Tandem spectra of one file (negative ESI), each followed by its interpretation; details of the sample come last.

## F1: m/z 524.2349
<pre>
- 59.014 (254) = C2H3O2-;
- 61.988 (999);
- 71.014 (19);
- 75.009 (11);
- 101.025 (20);
- 145.030 (13);
- 375.237 (30);
- 417.251 (14)
</pre>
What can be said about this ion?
Level 4: C22H38NO13-. Collision energy 27.5.

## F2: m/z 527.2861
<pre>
- 59.014 (106) = C2H3O2-;
- 71.014 (71) = C3H3O2-;
- 89.025 (60) = C3H5O3-;
- 101.024 (73) = C4H5O3-;
- 111.082 (64) = C7H11O-;
- 113.024 (39);
- 161.046 (29);
- 195.139 (34);
- 247.206 (20);
- 253.093 (252) = C9H17O8-;
- 273.187 (20);
- 291.197 (999) = C18H27O3-;
- 292.200 (71);
- 527.285 (23) = C27H43O10- (precursor)
</pre>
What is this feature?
C27H43O10-; most likely C27H44O10 as [M-H]-. No structure assigned. Collision energy 27.5.

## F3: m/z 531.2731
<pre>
- 59.014 (75) = C2H3O2-;
- 70.097 (54);
- 75.009 (44) = C2H3O3-;
- 78.959 (140) = O3P-;
- 145.029 (39);
- 152.996 (165) = C3H6O5P-;
- 205.196 (23);
- 227.032 (27);
- 245.043 (28);
- 259.243 (47);
- 279.029 (23);
- 303.233 (999) = C20H31O2-;
- 304.237 (94);
- 531.273 (336) = C26H44O9P- (precursor)
</pre>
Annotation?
LPG 20:4, C26H45O9P, [M-H]-; lysophosphatidylglycerol by its class-specific fragments. Double-bond position and branching are not determined. Collision energy 27.5.

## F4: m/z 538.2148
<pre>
- 59.014 (443) = C2H3O2-;
- 61.988 (999);
- 71.014 (81) = C3H3O2-;
- 73.029 (31);
- 75.009 (107) = C2H3O3-;
- 85.030 (35);
- 101.024 (85) = C4H5O3-;
- 113.025 (27);
- 135.046 (48) = C8H7O2-;
- 145.030 (51) = C9H5O2-;
- 161.024 (54) = C9H5O3-;
- 161.046 (27);
- 389.219 (76) = C19H33O8- (loss of C3H3NO6);
- 431.229 (71) = C21H35O9- (loss of CHNO5)
</pre>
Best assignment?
Formula only (level 4): ion C22H36NO14-; adduct uncertain. Collision energy 27.5.

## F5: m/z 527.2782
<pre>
- 117.035 (155) = C8H5O-;
- 119.050 (75) = C8H7O-;
- 121.030 (21);
- 145.030 (999) = C9H5O2-;
- 146.033 (36);
- 163.040 (60) = C9H7O3-;
- 271.228 (80) = C16H31O3-;
- 331.265 (57) = C22H35O2- (loss of C6H9ClO5);
- 351.995 (13);
- 399.254 (276);
- 400.257 (26);
- 417.265 (167) = C25H37O5- (loss of C3H7ClO2);
- 491.302 (770) = C28H43O7- (loss of HCl);
- 492.306 (102)
</pre>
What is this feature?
C28H44ClO7-; most likely C28H44O7 as [M+Cl]-. No structure assigned. Class: Cinnamic acids and derivatives. Collision energy 27.5.
Candidates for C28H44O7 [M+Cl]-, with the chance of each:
O=C(C=Cc1ccc(O)cc1)OCCCCCCCCCCCCCCCC(=O)OCC(O)CO (in silico) (0.15)
not listed (0.85)

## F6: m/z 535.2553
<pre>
- 59.014 (769) = C2H3O2-;
- 71.014 (47) = C3H3O2-;
- 73.030 (62) = C3H5O2-;
- 101.024 (38);
- 241.160 (120) = C17H21O-;
- 257.191 (69) = C18H25O-;
- 269.191 (34);
- 309.186 (70);
- 327.196 (91);
- 331.192 (999) = C20H27O4-;
- 332.195 (93);
- 355.192 (34);
- 373.202 (51) = C22H29O5- (loss of C6H10O5);
- 535.256 (22) = C28H39O10- (precursor)
</pre>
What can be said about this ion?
C28H39O10-; most likely C28H40O10 as [M-H]-. No structure assigned. Class: Prenol lipids. Collision energy 27.5.

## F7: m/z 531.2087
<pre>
- 59.014 (685) = C2H3O2-;
- 71.014 (256) = C3H3O2-;
- 73.030 (227) = C3H5O2-;
- 87.009 (141) = C3H3O3-;
- 89.025 (218) = C3H5O3-;
- 101.025 (323) = C4H5O3-;
- 119.035 (145) = C4H7O4-;
- 143.035 (165) = C6H7O4-;
- 161.097 (206) = C11H13O-;
- 163.061 (340) = C6H11O5-;
- 179.108 (457) = C11H15O2-;
- 205.071 (211) = C8H13O6-;
- 247.082 (182) = C10H15O7-;
- 531.209 (999) = C24H35O13- (precursor)
</pre>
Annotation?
C24H35O13-; most likely C24H36O13 as [M-H]-. No structure assigned. Collision energy 27.5.

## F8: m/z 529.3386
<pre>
- 59.014 (250) = C2H3O2-;
- 71.014 (91) = C3H3O2-;
- 72.022 (77);
- 85.066 (51) = C5H9O-;
- 97.066 (50) = C6H9O-;
- 113.061 (53) = C6H9O2-;
- 123.082 (246) = C8H11O-;
- 141.092 (631) = C8H13O2-;
- 293.213 (78) = C18H29O3-;
- 299.260 (61) = C18H35O3-;
- 413.364 (63) = C25H49O4- (loss of C3O5);
- 441.359 (999) = C26H49O5- (loss of C2O4);
- 442.363 (103);
- 467.336 (48)
</pre>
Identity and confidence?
Tentative composition C28H49O9-. Collision energy 27.5.

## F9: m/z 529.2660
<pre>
- 59.014 (970) = C2H3O2-;
- 71.014 (264) = C3H3O2-;
- 73.030 (122) = C3H5O2-;
- 75.009 (93) = C2H3O3-;
- 85.030 (94) = C4H5O2-;
- 89.025 (132) = C3H5O3-;
- 101.025 (194) = C4H5O3-;
- 109.029 (97) = C6H5O2-;
- 113.025 (163) = C5H5O3-;
- 161.045 (64) = C6H9O5-;
- 177.019 (132) = C9H5O4-;
- 367.212 (49);
- 469.246 (93) = C24H37O9- (loss of C2H4O2);
- 529.266 (999) = C26H41O11- (precursor)
</pre>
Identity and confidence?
C26H41O11-; most likely C26H42O11 as [M-H]-. No structure assigned. Collision energy 27.5.

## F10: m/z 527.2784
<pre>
- 61.988 (33);
- 70.103 (43);
- 117.035 (162) = C8H5O-;
- 119.050 (82) = C8H7O-;
- 145.030 (999) = C9H5O2-;
- 146.033 (27);
- 163.040 (68) = C9H7O3-;
- 271.228 (86);
- 331.264 (61) = C22H35O2- (loss of C6H9ClO5);
- 399.253 (259);
- 400.256 (27);
- 417.264 (185);
- 491.302 (751) = C28H43O7- (loss of HCl);
- 492.304 (73)
</pre>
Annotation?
C28H44ClO7-; most likely C28H44O7 as [M+Cl]-. No structure assigned. Class: Cinnamic acids and derivatives. Collision energy 27.5.
Candidates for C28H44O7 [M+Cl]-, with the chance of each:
O=C(C=Cc1ccc(O)cc1)OCCCCCCCCCCCCCCCC(=O)OCC(O)CO (in silico) (0.15)
not listed (0.85)

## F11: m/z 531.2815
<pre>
- 59.014 (999) = C2H3O2-;
- 71.014 (105) = C3H3O2-;
- 75.009 (39);
- 85.030 (17);
- 89.025 (166) = C3H5O3-;
- 101.024 (65) = C4H5O3-;
- 113.025 (37);
- 119.035 (79) = C4H7O4-;
- 141.092 (27);
- 145.029 (25);
- 161.046 (22);
- 179.056 (48) = C6H11O6-;
- 513.307 (22);
- 531.280 (23) = C26H43O11- (precursor)
</pre>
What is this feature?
The ion is C26H43O11-. Collision energy 27.5.

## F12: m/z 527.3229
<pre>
- 59.014 (999) = C2H3O2-;
- 61.988 (34);
- 71.014 (129) = C3H3O2-;
- 73.030 (33) = C3H5O2-;
- 85.030 (52) = C4H5O2-;
- 87.045 (27);
- 89.025 (34);
- 101.025 (89) = C4H5O3-;
- 101.061 (40);
- 113.025 (60) = C5H5O3-;
- 161.046 (47) = C6H9O5-;
- 323.259 (32);
- 467.301 (125);
- 485.313 (115)
</pre>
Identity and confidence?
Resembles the [M+HCOO]- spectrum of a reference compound (CC1(O)CC23CCC4C(C)(C)C(OC5OC(CO)C(O)C(O)C5O)CCC4(C)C2CCC1C3, m/z 513.3069); the precursor differs by +CH2. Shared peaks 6, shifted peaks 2. So [M+HCOO]- of C27H46O7. Likely change: one more CH2 (methylated form or homolog). The formula is firmer than the structure. Collision energy 27.5.

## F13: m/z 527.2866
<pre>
- 59.014 (74) = C2H3O2-;
- 71.014 (36);
- 89.024 (31);
- 101.025 (34);
- 111.082 (75) = C7H11O-;
- 113.025 (19);
- 161.046 (18);
- 167.108 (18);
- 195.139 (51) = C12H19O2-;
- 247.208 (23);
- 253.093 (163) = C9H17O8-;
- 291.197 (999) = C18H27O3-;
- 292.200 (70);
- 527.284 (21) = C27H43O10- (precursor)
</pre>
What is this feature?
The ion is C27H43O10-. Class: Fatty Acyls. Collision energy 27.5.

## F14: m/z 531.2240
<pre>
- 75.009 (55) = C2H3O3-;
- 131.051 (71) = C9H7O-;
- 135.045 (257) = C8H7O2-;
- 145.030 (43) = C9H5O2-;
- 159.045 (955) = C10H7O2-;
- 160.048 (37);
- 167.144 (106) = C11H19O-;
- 203.035 (96) = C11H7O4-;
- 209.155 (128) = C13H21O2-;
- 353.175 (42);
- 395.186 (135);
- 413.197 (83);
- 487.232 (81);
- 531.224 (999) = C28H35O10- (precursor)
</pre>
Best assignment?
C28H35O10-; most likely C28H36O10 as [M-H]-. No structure assigned. Collision energy 27.5.

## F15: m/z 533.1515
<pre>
- 72.993 (260);
- 119.050 (74) = C8H7O-;
- 135.045 (38);
- 147.045 (330);
- 163.040 (55) = C9H7O3-;
- 191.035 (834) = C10H7O4-;
- 209.046 (826) = C10H9O5-;
- 233.046 (45);
- 251.056 (61);
- 281.067 (116) = C13H13O7-;
- 335.076 (43);
- 353.088 (260) = C16H17O9- (loss of C6H12O6);
- 371.099 (120) = C16H19O10- (loss of C6H10O5);
- 533.152 (999) = C22H29O15- (precursor)
</pre>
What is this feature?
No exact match. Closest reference: Glucopyranoside, beta-L-fructofuranosyl 6-O-[(2E)-3-(4-hydroxyphenyl)-1-oxo-2-propen-1-yl]-, O=C(C=Cc1ccc(O)cc1)OCC1OC(OC2(CO)OC(CO)C(O)C2O)C(O)C(O)C1O ([M-H]- 487.1457), shifted by +46.0055 (+CH2O2). (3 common, 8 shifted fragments) Formula C22H30O15, [M-H]-. The formula is firmer than the structure. Collision energy 27.5.

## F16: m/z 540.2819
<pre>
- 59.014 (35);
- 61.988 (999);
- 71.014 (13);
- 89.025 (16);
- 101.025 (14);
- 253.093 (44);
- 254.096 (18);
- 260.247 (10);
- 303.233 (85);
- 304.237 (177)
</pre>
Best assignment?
Unassigned. Collision energy 27.5.

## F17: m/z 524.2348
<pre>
- 59.014 (221) = C2H3O2-;
- 61.988 (999);
- 71.014 (14);
- 101.025 (13);
- 375.239 (17);
- 417.252 (10)
</pre>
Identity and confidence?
Formula only (level 4): ion C22H38NO13-; adduct uncertain. Collision energy 27.5.

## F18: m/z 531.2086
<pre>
- 59.014 (999) = C2H3O2-;
- 71.014 (360) = C3H3O2-;
- 73.030 (262) = C3H5O2-;
- 89.024 (298) = C3H5O3-;
- 96.960 (215);
- 101.025 (436) = C4H5O3-;
- 103.040 (203) = C4H7O3-;
- 143.035 (206) = C6H7O4-;
- 161.097 (218) = C11H13O-;
- 163.061 (524) = C6H11O5-;
- 179.108 (759) = C11H15O2-;
- 205.072 (259) = C8H13O6-;
- 247.082 (314);
- 531.209 (392) = C24H35O13- (precursor)
</pre>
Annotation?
C24H35O13-; most likely C24H36O13 as [M-H]-. No structure assigned. Collision energy 27.5.

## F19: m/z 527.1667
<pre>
- 59.014 (132) = C2H3O2-;
- 75.009 (127) = C2H3O3-;
- 100.004 (285) = C3H2NO3-;
- 109.030 (71) = C6H5O2-;
- 119.050 (83) = C8H7O-;
- 133.030 (77) = C8H5O2-;
- 135.045 (999) = C8H7O2-;
- 142.066 (457) = C10H8N-;
- 145.030 (74) = C9H5O2-;
- 161.024 (388) = C9H5O3-;
- 186.056 (291) = C11H8NO2-;
- 229.062 (726) = C12H9N2O3-;
- 365.114 (813);
- 527.167 (436) = C26H27N2O10- (precursor)
</pre>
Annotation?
C26H27N2O10-; most likely C26H28N2O10 as [M-H]-. No structure assigned. Collision energy 27.5.

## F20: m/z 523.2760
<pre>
- 59.014 (947) = C2H3O2-;
- 71.014 (468) = C3H3O2-;
- 73.030 (193) = C3H5O2-;
- 83.014 (138) = C4H3O2-;
- 85.030 (246) = C4H5O2-;
- 89.024 (150) = C3H5O3-;
- 99.009 (87) = C4H3O3-;
- 101.025 (500) = C4H5O3-;
- 113.025 (188) = C5H5O3-;
- 161.046 (163) = C6H9O5-;
- 163.062 (136) = C6H11O5-;
- 317.197 (654) = C16H29O6-;
- 463.255 (999) = C22H39O10- (loss of C2H4O2);
- 464.259 (107)
</pre>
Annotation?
C24H43O12-; most likely C22H40O10 as [M+CH3COO]-. No structure assigned. Collision energy 27.5.

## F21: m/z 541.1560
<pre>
- 59.014 (495) = C2H3O2-;
- 71.014 (204) = C3H3O2-;
- 73.029 (204) = C3H5O2-;
- 75.009 (298) = C2H3O3-;
- 85.030 (95) = C4H5O2-;
- 101.025 (254) = C4H5O3-;
- 119.050 (86) = C8H7O-;
- 135.045 (87) = C8H7O2-;
- 147.045 (999) = C9H7O2-;
- 161.061 (130) = C10H9O2-;
- 165.055 (92) = C9H9O3-;
- 189.057 (128) = C11H9O3-;
- 313.964 (78);
- 371.153 (77)
</pre>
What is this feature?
The ion is C24H29O14-. Collision energy 27.5.

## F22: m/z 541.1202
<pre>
- 109.030 (104) = C6H5O2-;
- 149.061 (999) = C9H9O2-;
- 161.025 (90) = C9H5O3-;
- 175.040 (175) = C10H7O3-;
- 177.019 (96) = C9H5O4-;
- 193.051 (156) = C10H9O4-;
- 219.030 (382) = C11H7O5-;
- 233.045 (96) = C12H9O5-;
- 237.040 (498) = C11H9O6-;
- 277.035 (97) = C13H9O7-;
- 319.046 (117);
- 337.056 (343);
- 423.093 (78) = C19H19O11- (loss of C4H6O4);
- 441.104 (103)
</pre>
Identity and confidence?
C23H25O15-; most likely C23H26O15 as [M-H]-. No structure assigned. Collision energy 27.5.

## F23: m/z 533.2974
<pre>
- 59.014 (999) = C2H3O2-;
- 71.014 (88) = C3H3O2-;
- 87.009 (32);
- 89.025 (138) = C3H5O3-;
- 96.960 (33);
- 101.025 (68) = C4H5O3-;
- 113.025 (37);
- 119.035 (67) = C4H7O4-;
- 145.098 (36);
- 161.046 (21);
- 164.035 (24);
- 179.056 (47) = C6H11O6-;
- 201.113 (54) = C10H17O4-;
- 371.292 (23)
</pre>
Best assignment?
The ion is C26H45O11-. Collision energy 27.5.

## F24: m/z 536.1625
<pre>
- 59.014 (39);
- 71.014 (29);
- 89.025 (40) = C3H5O3-;
- 106.066 (849) = C7H8N-;
- 124.077 (420) = C7H10NO-;
- 150.056 (138) = C8H8NO2-;
- 168.067 (999) = C8H10NO3-;
- 169.070 (35);
- 194.046 (26);
- 212.057 (29);
- 374.110 (38);
- 492.173 (44) = C20H30NO13- (loss of CO2);
- 518.151 (33);
- 536.162 (559) = C21H30NO15- (precursor)
</pre>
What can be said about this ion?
The ion is best explained as C21H30NO15-. Collision energy 27.5.

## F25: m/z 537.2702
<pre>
- 59.014 (233) = C2H3O2-;
- 61.988 (38);
- 71.014 (105) = C3H3O2-;
- 73.030 (40) = C3H5O2-;
- 75.009 (22);
- 83.014 (26);
- 85.030 (52) = C4H5O2-;
- 89.024 (38) = C3H5O3-;
- 93.035 (337) = C6H5O-;
- 101.024 (72) = C4H5O3-;
- 113.025 (27);
- 137.025 (879) = C7H5O3-;
- 179.035 (22);
- 537.270 (999) = C28H41O10- (precursor)
</pre>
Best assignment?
C28H41O10-; most likely C28H42O10 as [M-H]-. No structure assigned. Class: Prenol lipids. Collision energy 27.5.

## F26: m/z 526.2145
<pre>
- 59.014 (414) = C2H3O2-;
- 61.988 (999);
- 70.901 (15);
- 71.014 (43) = C3H3O2-;
- 73.029 (14);
- 75.009 (25);
- 85.030 (21);
- 87.009 (22);
- 87.045 (205) = C4H7O2-;
- 89.025 (12);
- 101.025 (19);
- 377.219 (18);
- 482.318 (13);
- 483.335 (20)
</pre>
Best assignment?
Level 4: C21H36NO14-. Collision energy 27.5.

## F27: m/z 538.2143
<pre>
- 59.014 (278) = C2H3O2-;
- 61.988 (999);
- 71.014 (81) = C3H3O2-;
- 73.030 (113) = C3H5O2-;
- 75.009 (16);
- 83.014 (36);
- 89.024 (28);
- 101.025 (134) = C4H5O3-;
- 113.025 (40) = C5H5O3-;
- 119.035 (15);
- 143.035 (24);
- 149.046 (35);
- 161.046 (59) = C6H9O5-;
- 221.067 (22)
</pre>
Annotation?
Level 4: C22H36NO14-. Collision energy 27.5.

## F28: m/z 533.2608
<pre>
- 59.014 (858) = C2H3O2-;
- 71.014 (237) = C3H3O2-;
- 73.029 (58) = C3H5O2-;
- 75.009 (64) = C2H3O3-;
- 83.014 (60) = C4H3O2-;
- 85.029 (98) = C4H5O2-;
- 89.025 (88) = C3H5O3-;
- 101.024 (126) = C4H5O3-;
- 113.025 (121) = C5H5O3-;
- 285.208 (298) = C16H29O4-;
- 429.251 (137) = C22H37O8- (loss of C3H4O4);
- 447.261 (389) = C22H39O9- (loss of C3H2O3);
- 489.271 (999) = C24H41O10- (loss of CO2);
- 490.272 (75)
</pre>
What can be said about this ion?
The ion is C25H41O12-. Collision energy 27.5.

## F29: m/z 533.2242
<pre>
- 59.014 (999) = C2H3O2-;
- 71.014 (92) = C3H3O2-;
- 73.030 (40) = C3H5O2-;
- 85.030 (45) = C4H5O2-;
- 87.009 (63) = C3H3O3-;
- 89.024 (37);
- 99.009 (22);
- 101.025 (54) = C4H5O3-;
- 113.025 (49) = C5H5O3-;
- 161.045 (26);
- 315.181 (16);
- 429.212 (170);
- 430.219 (21);
- 447.224 (98) = C20H30F3N4O4- (loss of C3H2O3)
</pre>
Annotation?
Level 4: C23H33F3N4O7 | [M-H]-. Collision energy 27.5.

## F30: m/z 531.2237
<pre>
- 75.009 (40) = C2H3O3-;
- 130.043 (51);
- 131.050 (67) = C9H7O-;
- 135.045 (276) = C8H7O2-;
- 159.045 (961) = C10H7O2-;
- 167.144 (115) = C11H19O-;
- 203.035 (97) = C11H7O4-;
- 209.155 (123) = C13H21O2-;
- 249.186 (67) = C16H25O2-;
- 353.178 (53) = C22H25O4- (loss of C6H10O6);
- 395.186 (150);
- 413.198 (103) = C24H29O6- (loss of C4H6O4);
- 487.233 (73);
- 531.224 (999) = C28H35O10- (precursor)
</pre>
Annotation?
C28H35O10-; most likely C28H36O10 as [M-H]-. No structure assigned. Collision energy 27.5.

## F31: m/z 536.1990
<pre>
- 59.014 (322) = C2H3O2-;
- 61.988 (999);
- 71.014 (22);
- 73.030 (10);
- 75.009 (21);
- 89.024 (20);
- 101.024 (18);
- 113.025 (10);
- 145.030 (11);
- 161.024 (16);
- 281.047 (27);
- 387.203 (11);
- 429.215 (14)
</pre>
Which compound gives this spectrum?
Formula only (level 4): ion C22H34NO14-; adduct uncertain. Collision energy 27.5.

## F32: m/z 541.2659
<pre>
- 59.014 (999) = C2H3O2-;
- 61.988 (123);
- 71.014 (274) = C3H3O2-;
- 73.030 (278) = C3H5O2-;
- 75.009 (247) = C2H3O3-;
- 83.014 (78) = C4H3O2-;
- 85.030 (63) = C4H5O2-;
- 89.025 (90) = C3H5O3-;
- 101.025 (227) = C4H5O3-;
- 113.025 (102) = C5H5O3-;
- 145.030 (80) = C9H5O2-;
- 233.119 (73) = C14H17O3-;
- 275.093 (65) = C15H15O5-;
- 336.195 (65)
</pre>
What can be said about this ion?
The ion is best explained as C27H41O11-. Collision energy 27.5.

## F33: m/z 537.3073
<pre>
- 59.014 (69) = C2H3O2-;
- 109.066 (169) = C7H9O-;
- 123.082 (82) = C8H11O-;
- 135.082 (172) = C9H11O-;
- 138.069 (78);
- 150.069 (69);
- 153.092 (366) = C9H13O2-;
- 162.069 (122) = C10H10O2-•;
- 177.092 (49) = C11H13O2-;
- 217.108 (999) = C10H17O5-;
- 341.197 (56);
- 449.291 (63) = C26H41O6- (loss of C3H4O3);
- 519.297 (147) = C29H43O8- (loss of H2O);
- 537.308 (650) = C29H45O9- (precursor)
</pre>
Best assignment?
C29H45O9-; most likely C29H46O9 as [M-H]-. No structure assigned. Collision energy 27.5.

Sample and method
Species named by the depositors: Nephrolepis auriculata
Mass spectrometer: Q Exactive
Title: Reference metabolome of Nephrolepis auriculata, several tissues, redundant spectra removed
